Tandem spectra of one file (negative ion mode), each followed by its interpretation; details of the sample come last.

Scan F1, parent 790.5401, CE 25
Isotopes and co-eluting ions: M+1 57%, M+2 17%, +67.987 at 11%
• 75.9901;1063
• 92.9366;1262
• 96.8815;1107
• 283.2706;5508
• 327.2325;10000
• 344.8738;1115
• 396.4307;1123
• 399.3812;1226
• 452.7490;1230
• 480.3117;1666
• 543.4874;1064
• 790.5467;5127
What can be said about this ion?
Unassigned. RT 1169 s.

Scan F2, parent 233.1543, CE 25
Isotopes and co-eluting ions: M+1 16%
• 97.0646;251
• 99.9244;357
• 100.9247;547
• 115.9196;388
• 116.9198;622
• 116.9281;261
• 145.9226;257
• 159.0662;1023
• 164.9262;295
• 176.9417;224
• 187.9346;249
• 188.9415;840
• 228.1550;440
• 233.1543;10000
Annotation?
No annotation. RT 1349 s.

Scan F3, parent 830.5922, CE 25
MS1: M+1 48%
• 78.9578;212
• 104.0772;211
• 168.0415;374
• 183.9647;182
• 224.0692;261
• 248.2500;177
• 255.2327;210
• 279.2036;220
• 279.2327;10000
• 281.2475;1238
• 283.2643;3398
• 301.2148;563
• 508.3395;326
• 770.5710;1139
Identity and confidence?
PC 36:2, C44H84NO8P, [M+HCOO]-; phosphatidylcholine by its class-specific fragments. RT 1302 s.
Peaks:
- 770.5710 = C43H81NO8P- (C2H4O2 lost)
- 283.2643 = C18H35O2-
- 281.2475 = C18H33O2-
- 279.2327 = C18H31O2-

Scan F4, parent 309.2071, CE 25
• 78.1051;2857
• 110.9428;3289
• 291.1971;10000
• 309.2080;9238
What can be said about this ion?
Composition C18H29O4-; not identified further. (p = 0.97). RT 1414 s.
Peaks:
- 309.2080 = C18H29O4- (precursor)
- 291.1971 = C18H27O3- (H2O lost)

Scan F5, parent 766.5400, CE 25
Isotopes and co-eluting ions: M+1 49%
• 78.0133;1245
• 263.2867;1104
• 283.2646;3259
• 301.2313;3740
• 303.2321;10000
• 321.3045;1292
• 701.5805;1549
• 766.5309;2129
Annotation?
Likely formula C43H78NO8P ([M-H]-, ion C43H77NO8P-). Class: Glycerophospholipids. (p = 0.96). RT 1329 s.
Peaks:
- 766.5309 = C43H77NO8P- (precursor)
- 303.2321 = C20H31O2-
- 283.2646 = C18H35O2-

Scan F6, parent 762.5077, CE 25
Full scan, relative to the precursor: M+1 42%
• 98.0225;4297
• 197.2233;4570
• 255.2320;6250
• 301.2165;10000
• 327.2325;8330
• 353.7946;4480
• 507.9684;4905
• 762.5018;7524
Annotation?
Unassigned. RT 1412 s.

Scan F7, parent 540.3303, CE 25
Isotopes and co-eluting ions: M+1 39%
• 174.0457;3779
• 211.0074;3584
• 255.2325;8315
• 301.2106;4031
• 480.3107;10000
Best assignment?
Lipid: LPC 16:0 (C24H50NO7P, [M+HCOO]-). The spectrum gives chain length, not branching or attachment site. RT 1240 s.
Peaks:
- 255.2325 = C16H31O2-

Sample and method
Acquired on: Thermo Q Exactive Plus Orbitrap
Study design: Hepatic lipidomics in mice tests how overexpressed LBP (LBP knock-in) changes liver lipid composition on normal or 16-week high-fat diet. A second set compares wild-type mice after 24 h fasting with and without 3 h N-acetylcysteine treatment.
This injection: method: negative mode, reversed phase C18; run type: pooled QC; chromatography: Reversed phase; ACQUITY UPLC CSH C18 (100 x 2.1mm,1.7um); material: Liver
Title: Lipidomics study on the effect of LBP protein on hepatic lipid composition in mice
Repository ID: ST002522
